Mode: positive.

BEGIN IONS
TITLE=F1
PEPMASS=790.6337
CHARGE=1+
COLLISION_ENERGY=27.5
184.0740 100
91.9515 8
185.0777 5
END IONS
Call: Fragments are those of a phosphatidylcholine. Mass fits PC 36:0, C44H88NO8P, as [M+H]+. Observed at 15.7 min.
Fragment ions: 184.0740: C5H15NO4P+

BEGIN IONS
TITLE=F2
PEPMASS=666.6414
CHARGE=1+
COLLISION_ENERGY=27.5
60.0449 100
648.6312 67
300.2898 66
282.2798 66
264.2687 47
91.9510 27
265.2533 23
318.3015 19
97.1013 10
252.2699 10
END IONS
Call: Ion C42H84NO4+, likely [M+H]+ of C42H83NO4; structure open. Observed at 15.7 min.
Fragment ions: 648.6312: C42H82NO3+ (loss of H2O); 318.3015: C18H40NO3+; 300.2898: C18H38NO2+; 282.2798: C18H36NO+; 265.2533: C18H33O+; 264.2687: C18H34N+; 252.2699: C17H34N+; 97.1013: C7H13+; 60.0449: C2H6NO+

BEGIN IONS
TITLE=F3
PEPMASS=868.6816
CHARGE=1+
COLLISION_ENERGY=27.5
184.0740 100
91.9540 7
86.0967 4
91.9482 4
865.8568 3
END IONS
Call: PC 42:3, C50H94NO8P, [M+H]+; phosphatidylcholine by its class-specific fragments. Observed at 15.8 min.
Fragment ions: 184.0740: C5H15NO4P+; 86.0967: C5H12N+

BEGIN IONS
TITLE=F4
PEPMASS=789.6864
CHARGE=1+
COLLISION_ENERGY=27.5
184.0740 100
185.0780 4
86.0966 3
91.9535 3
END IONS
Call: sphingomyelin; SM 40:0;O2; C45H93N2O6P; [M+H]+. Sum composition; the individual chains are not resolved. Observed at 15.8 min.
Fragment ions: 184.0740: C5H15NO4P+

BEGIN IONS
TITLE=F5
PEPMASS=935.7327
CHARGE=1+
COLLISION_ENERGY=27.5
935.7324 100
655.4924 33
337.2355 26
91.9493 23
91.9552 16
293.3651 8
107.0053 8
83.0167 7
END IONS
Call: Not annotated. Observed at 15.7 min.

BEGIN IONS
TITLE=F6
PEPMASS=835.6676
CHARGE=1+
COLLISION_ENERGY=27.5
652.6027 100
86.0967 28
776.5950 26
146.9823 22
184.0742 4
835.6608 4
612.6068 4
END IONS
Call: Lipid SM 42:2;O2 (C47H93N2O6P, [M+Na]+); chains and positions are not fixed. Observed at 15.6 min.
Fragment ions: 835.6608: C47H93N2NaO6P+ (precursor); 776.5950: C44H84NNaO6P+ (loss of C3H9N); 146.9823: C2H5NaO4P+; 86.0967: C5H12N+

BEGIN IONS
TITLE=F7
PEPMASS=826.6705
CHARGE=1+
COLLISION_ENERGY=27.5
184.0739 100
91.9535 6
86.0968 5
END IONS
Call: Lipid: PC O-40:3 (C48H92NO7P, [M+H]+). Observed at 15.7 min.
Fragment ions: 184.0739: C5H15NO4P+; 86.0968: C5H12N+

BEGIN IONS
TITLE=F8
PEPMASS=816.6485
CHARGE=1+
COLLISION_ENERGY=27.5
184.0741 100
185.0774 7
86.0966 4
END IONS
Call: [M+H]+ of PC 38:1, C46H90NO8P (rule-based lipid annotation). Observed at 15.5 min.
Fragment ions: 184.0741: C5H15NO4P+

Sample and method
Acquired on: Thermo Q Exactive Orbitrap
Run type: pooled QC
Sample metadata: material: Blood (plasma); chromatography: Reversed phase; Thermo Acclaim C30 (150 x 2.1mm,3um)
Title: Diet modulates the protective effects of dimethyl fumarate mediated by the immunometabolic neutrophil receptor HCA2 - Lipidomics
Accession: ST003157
